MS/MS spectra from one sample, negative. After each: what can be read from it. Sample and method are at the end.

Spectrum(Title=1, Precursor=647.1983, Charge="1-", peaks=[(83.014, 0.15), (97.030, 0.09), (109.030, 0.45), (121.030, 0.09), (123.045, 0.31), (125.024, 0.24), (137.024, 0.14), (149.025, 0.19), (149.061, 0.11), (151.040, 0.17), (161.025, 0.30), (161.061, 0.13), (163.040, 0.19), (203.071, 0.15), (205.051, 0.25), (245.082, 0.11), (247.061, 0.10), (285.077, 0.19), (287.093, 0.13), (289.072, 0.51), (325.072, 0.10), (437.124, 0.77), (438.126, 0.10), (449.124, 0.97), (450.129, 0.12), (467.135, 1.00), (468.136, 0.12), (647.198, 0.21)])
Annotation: C31H35O15-; most likely C31H36O15 as [M-H]-. No structure assigned. Confidence 0.99. Energy setting: 27.5.
Assigned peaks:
  83.014 C4H3O2-
  97.030 C5H5O2-
  109.030 C6H5O2-
  121.030 C7H5O2-
  123.045 C7H7O2-
  125.024 C6H5O3-
  137.024 C7H5O3-
  149.025 C8H5O3-
  149.061 C9H9O2-
  151.040 C8H7O3-
  161.025 C9H5O3-
  161.061 C10H9O2-
  163.040 C9H7O3-
  203.071 C12H11O3-
  205.051 C11H9O4-
  245.082 C14H13O4-
  247.061 C13H11O5-
  285.077 C16H13O5-
  287.093 C16H15O5-
  289.072 C15H13O6-
  325.072 C18H13O6-
  437.124 C24H21O8-
  449.124 C25H21O8-
  467.135 C25H23O9-
  647.198 C31H35O15- (precursor)

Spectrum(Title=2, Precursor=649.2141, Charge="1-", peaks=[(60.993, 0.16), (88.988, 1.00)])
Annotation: C31H37O15- fits the precursor and fragments; [M-H]- of C31H38O15. Structure not assigned. Energy setting: 27.5.
Assigned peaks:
  60.993 CHO3-
  88.988 C2HO4-

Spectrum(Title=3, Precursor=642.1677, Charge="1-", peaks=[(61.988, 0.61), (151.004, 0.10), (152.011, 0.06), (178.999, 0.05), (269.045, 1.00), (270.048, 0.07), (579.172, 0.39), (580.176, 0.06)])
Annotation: Precursor ion composition C27H32NO17-; no structure assigned. Energy setting: 27.5.
Assigned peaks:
  269.045 C15H9O5-

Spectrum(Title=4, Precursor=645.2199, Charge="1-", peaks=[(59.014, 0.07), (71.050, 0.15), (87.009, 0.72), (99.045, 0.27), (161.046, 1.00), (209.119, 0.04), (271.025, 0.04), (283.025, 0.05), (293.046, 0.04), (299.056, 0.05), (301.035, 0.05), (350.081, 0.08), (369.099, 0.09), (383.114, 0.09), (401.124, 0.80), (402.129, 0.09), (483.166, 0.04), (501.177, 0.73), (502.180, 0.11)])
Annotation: C32H37O14-; most likely C32H38O14 as [M-H]-. No structure assigned. Class: Tannins. Confidence 0.95. Energy setting: 27.5.
Assigned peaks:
  59.014 C2H3O2-
  71.050 C4H7O-
  87.009 C3H3O3-
  99.045 C5H7O2-
  161.046 C6H9O5-
  209.119 C12H17O3-
  293.046 C17H9O5-
  299.056 C16H11O6-
  301.035 C15H9O7-
  369.099 C20H17O7-
  383.114 C21H19O7-
  401.124 C21H21O8-
  483.166 C26H27O9-
  501.177 C26H29O10-

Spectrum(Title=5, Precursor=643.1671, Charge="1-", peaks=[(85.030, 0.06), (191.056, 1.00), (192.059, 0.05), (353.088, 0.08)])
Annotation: C31H31O15-; most likely C31H32O15 as [M-H]-. No structure assigned. Confidence 0.96. Energy setting: 27.5.
Assigned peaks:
  85.030 C4H5O2-
  191.056 C7H11O6-
  353.088 C16H17O9-

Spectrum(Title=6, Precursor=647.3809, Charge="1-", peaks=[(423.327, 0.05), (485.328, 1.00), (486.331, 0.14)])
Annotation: C36H55O10-; most likely C36H56O10 as [M-H]-. No structure assigned. Confidence 0.99. Energy setting: 27.5.
Assigned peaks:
  423.327 C29H43O2-
  485.328 C30H45O5-

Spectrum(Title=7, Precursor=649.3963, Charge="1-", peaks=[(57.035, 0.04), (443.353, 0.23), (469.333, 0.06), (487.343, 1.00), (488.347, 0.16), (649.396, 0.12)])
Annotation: C36H57O10-; most likely C36H58O10 as [M-H]-. No structure assigned. Confidence 0.98. Energy setting: 27.5.
Structure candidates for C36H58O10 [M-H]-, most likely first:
  Pedunculoside, CC1CCC2(C(=O)OC3OC(CO)C(O)C(O)C3O)CCC3(C)C(=CCC4C5(C)CCC(O)C(C)(CO)C5CCC43C)C2C1(C)O (13%)
  Rosamultin, CC1CCC2(C(=O)OC3OC(CO)C(O)C(O)C3O)CCC3(C)C(=CCC4C5(C)CC(O)C(O)C(C)(C)C5CCC43C)C2C1(C)O (6%)
  other (81%)
Assigned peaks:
  57.035 C3H5O-
  443.353 C29H47O3-
  469.333 C30H45O4-
  487.343 C30H47O5-
  649.396 C36H57O10- (precursor)

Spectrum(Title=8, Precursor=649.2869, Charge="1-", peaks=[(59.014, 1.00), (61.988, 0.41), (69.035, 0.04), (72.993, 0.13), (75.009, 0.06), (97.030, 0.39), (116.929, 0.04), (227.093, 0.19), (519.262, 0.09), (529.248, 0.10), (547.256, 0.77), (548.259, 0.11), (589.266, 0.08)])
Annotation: Composition C33H45O13-; not identified further. Confidence 0.97. Energy setting: 27.5.
Assigned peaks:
  59.014 C2H3O2-
  69.035 C4H5O-
  72.993 C2HO3-
  75.009 C2H3O3-
  97.030 C5H5O2-
  227.093 C11H15O5-
  519.262 C28H39O9-
  547.256 C29H39O10-
  589.266 C31H41O11-

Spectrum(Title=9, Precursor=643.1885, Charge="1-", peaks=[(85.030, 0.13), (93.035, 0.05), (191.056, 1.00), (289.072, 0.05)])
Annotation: Best ion formula, uncertain: C28H35O17-. Confidence 0.81. Energy setting: 27.5.
Assigned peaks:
  85.030 C4H5O2-
  93.035 C6H5O-
  191.056 C7H11O6-
  289.072 C15H13O6-

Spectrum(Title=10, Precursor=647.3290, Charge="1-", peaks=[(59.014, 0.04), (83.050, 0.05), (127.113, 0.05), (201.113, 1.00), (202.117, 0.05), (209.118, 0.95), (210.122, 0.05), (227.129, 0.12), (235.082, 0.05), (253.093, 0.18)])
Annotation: Best ion formula, uncertain: C31H51O14-. Confidence 0.89. Energy setting: 27.5.
Assigned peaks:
  59.014 C2H3O2-
  83.050 C5H7O-
  127.113 C8H15O-
  201.113 C10H17O4-
  209.118 C12H17O3-
  227.129 C12H19O4-
  235.082 C9H15O7-
  253.093 C9H17O8-

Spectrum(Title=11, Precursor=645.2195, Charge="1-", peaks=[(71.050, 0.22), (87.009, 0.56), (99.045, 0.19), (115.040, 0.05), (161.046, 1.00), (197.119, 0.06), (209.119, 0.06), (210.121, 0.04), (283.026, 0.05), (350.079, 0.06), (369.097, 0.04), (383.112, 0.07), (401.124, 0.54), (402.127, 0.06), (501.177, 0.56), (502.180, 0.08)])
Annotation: C32H37O14-; most likely C32H38O14 as [M-H]-. No structure assigned. Confidence 0.95. Energy setting: 27.5.
Assigned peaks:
  71.050 C4H7O-
  87.009 C3H3O3-
  99.045 C5H7O2-
  115.040 C5H7O3-
  161.046 C6H9O5-
  197.119 C11H17O3-
  209.119 C12H17O3-
  369.097 C20H17O7-
  401.124 C21H21O8-
  501.177 C26H29O10-

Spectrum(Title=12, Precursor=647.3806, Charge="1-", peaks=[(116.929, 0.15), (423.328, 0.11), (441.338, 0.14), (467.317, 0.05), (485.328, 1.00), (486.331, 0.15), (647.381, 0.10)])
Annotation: C36H55O10-; most likely C36H56O10 as [M-H]-. No structure assigned. Class: Prenol lipids. Confidence 0.98. Energy setting: 27.5.
Assigned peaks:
  423.328 C29H43O2-
  441.338 C29H45O3-
  467.317 C30H43O4-
  485.328 C30H45O5-
  647.381 C36H55O10- (precursor)

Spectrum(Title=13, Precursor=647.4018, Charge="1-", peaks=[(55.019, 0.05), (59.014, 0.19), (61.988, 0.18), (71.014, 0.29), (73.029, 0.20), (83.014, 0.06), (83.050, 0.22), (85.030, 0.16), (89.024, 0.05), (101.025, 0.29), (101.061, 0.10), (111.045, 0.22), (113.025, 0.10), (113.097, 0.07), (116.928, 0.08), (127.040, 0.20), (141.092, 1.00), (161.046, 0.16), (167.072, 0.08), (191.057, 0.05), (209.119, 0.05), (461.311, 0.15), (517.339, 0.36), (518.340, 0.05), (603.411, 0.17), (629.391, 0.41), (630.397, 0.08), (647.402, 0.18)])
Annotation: The ion is best explained as C33H59O12-. Energy setting: 27.5.
Assigned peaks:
  55.019 C3H3O-
  59.014 C2H3O2-
  71.014 C3H3O2-
  73.029 C3H5O2-
  83.014 C4H3O2-
  83.050 C5H7O-
  85.030 C4H5O2-
  89.024 C3H5O3-
  101.025 C4H5O3-
  101.061 C5H9O2-
  111.045 C6H7O2-
  113.025 C5H5O3-
  113.097 C7H13O-
  127.040 C6H7O3-
  141.092 C8H13O2-
  161.046 C6H9O5-
  167.072 C9H11O3-
  191.057 C7H11O6-
  209.119 C12H17O3-
  517.339 C27H49O9-
  603.411 C32H59O10-
  629.391 C33H57O11-
  647.402 C33H59O12- (precursor)

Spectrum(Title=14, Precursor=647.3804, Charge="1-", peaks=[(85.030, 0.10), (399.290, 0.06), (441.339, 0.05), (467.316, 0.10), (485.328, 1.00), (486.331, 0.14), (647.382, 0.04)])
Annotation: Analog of Rosamultin (CC1CCC2(C(=O)OC3OC(CO)C(O)C(O)C3O)CCC3(C)C(=CCC4C5(C)CC(O)C(O)C(C)(C)C5CCC43C)C2C1(C)O); mass difference -2.0157, -H2. Likely C36H56O10, observed as [M-H]-. Treat the relationship as a lead only. Energy setting: 27.5.
Assigned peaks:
  441.339 C29H45O3-
  485.328 C30H45O5-
  647.382 C36H55O10- (precursor)

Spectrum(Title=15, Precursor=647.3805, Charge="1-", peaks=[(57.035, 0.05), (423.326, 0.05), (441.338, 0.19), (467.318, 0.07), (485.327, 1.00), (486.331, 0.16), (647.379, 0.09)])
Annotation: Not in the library, but it fragments like Rosamultin (CC1CCC2(C(=O)OC3OC(CO)C(O)C(O)C3O)CCC3(C)C(=CCC4C5(C)CC(O)C(O)C(C)(C)C5CCC43C)C2C1(C)O) offset by -2.0157 = -H2. So [M-H]- of C36H56O10. Treat the relationship as a lead only. Energy setting: 27.5.
Assigned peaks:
  423.326 C29H43O2-
  441.338 C29H45O3-
  467.318 C30H43O4-
  485.327 C30H45O5-
  647.379 C36H55O10- (precursor)

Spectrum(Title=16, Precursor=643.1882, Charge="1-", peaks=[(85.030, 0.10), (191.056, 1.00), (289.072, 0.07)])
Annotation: Best ion formula, uncertain: C28H35O17-. Confidence 0.81. Energy setting: 27.5.
Assigned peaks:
  85.030 C4H5O2-
  191.056 C7H11O6-
  289.072 C15H13O6-

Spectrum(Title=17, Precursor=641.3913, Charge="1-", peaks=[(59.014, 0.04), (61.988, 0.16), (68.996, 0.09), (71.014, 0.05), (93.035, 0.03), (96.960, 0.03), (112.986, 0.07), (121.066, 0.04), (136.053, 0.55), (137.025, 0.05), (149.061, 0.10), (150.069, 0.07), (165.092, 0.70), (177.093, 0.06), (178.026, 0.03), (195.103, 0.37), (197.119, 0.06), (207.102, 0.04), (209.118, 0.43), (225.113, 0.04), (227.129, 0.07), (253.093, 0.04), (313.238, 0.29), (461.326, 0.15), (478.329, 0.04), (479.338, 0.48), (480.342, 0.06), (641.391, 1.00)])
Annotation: Composition C34H57O11-; not identified further. Confidence 0.99. Energy setting: 27.5.
Assigned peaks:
  59.014 C2H3O2-
  71.014 C3H3O2-
  93.035 C6H5O-
  121.066 C8H9O-
  136.053 C8H8O2-•
  137.025 C7H5O3-
  149.061 C9H9O2-
  165.092 C10H13O2-
  177.093 C11H13O2-
  195.103 C11H15O3-
  197.119 C11H17O3-
  207.102 C12H15O3-
  209.118 C12H17O3-
  227.129 C12H19O4-
  253.093 C9H17O8-
  313.238 C18H33O4-
  479.338 C28H47O6-
  641.391 C34H57O11- (precursor)

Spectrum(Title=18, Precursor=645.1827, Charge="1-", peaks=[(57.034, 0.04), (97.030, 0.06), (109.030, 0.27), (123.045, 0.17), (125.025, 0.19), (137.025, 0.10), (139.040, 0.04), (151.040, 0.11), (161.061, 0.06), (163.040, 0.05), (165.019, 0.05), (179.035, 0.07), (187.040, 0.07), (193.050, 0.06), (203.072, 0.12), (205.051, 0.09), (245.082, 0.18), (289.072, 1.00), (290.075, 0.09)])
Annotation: C31H33O15-; most likely C30H32O13 as [M+HCOO]-. No structure assigned. Class: Flavonoids. Confidence 0.77. Energy setting: 27.5.
Assigned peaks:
  57.034 C3H5O-
  97.030 C5H5O2-
  109.030 C6H5O2-
  123.045 C7H7O2-
  125.025 C6H5O3-
  137.025 C7H5O3-
  139.040 C7H7O3-
  151.040 C8H7O3-
  161.061 C10H9O2-
  163.040 C9H7O3-
  165.019 C8H5O4-
  179.035 C9H7O4-
  187.040 C11H7O3-
  193.050 C10H9O4-
  203.072 C12H11O3-
  205.051 C11H9O4-
  245.082 C14H13O4-
  289.072 C15H13O6-

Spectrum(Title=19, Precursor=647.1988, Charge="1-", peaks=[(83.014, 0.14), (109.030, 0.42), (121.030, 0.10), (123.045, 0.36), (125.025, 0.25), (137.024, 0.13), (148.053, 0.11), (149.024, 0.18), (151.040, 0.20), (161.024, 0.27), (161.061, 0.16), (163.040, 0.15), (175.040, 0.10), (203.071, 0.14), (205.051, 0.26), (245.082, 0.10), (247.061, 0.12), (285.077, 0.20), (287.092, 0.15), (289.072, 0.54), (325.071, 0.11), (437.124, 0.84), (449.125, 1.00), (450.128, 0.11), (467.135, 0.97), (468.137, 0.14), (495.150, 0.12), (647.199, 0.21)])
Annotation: C31H35O15-; most likely C31H36O15 as [M-H]-. No structure assigned. Confidence 0.98. Energy setting: 27.5.
Assigned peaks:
  83.014 C4H3O2-
  109.030 C6H5O2-
  121.030 C7H5O2-
  123.045 C7H7O2-
  125.025 C6H5O3-
  137.024 C7H5O3-
  148.053 C9H8O2-•
  149.024 C8H5O3-
  151.040 C8H7O3-
  161.024 C9H5O3-
  161.061 C10H9O2-
  163.040 C9H7O3-
  175.040 C10H7O3-
  203.071 C12H11O3-
  205.051 C11H9O4-
  245.082 C14H13O4-
  285.077 C16H13O5-
  287.092 C16H15O5-
  289.072 C15H13O6-
  437.124 C24H21O8-
  449.125 C25H21O8-
  467.135 C25H23O9-
  647.199 C31H35O15- (precursor)

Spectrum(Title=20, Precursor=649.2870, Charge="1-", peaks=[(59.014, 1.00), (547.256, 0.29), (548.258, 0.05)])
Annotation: Composition C33H45O13-; not identified further. Confidence 0.97. Energy setting: 27.5.
Assigned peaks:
  59.014 C2H3O2-
  547.256 C29H39O10-

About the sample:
Study organism: Schisandra chinensis
MS platform: Q Exactive
Title: Reference metabolome of Schisandra chinensis, several tissues, redundant spectra removed
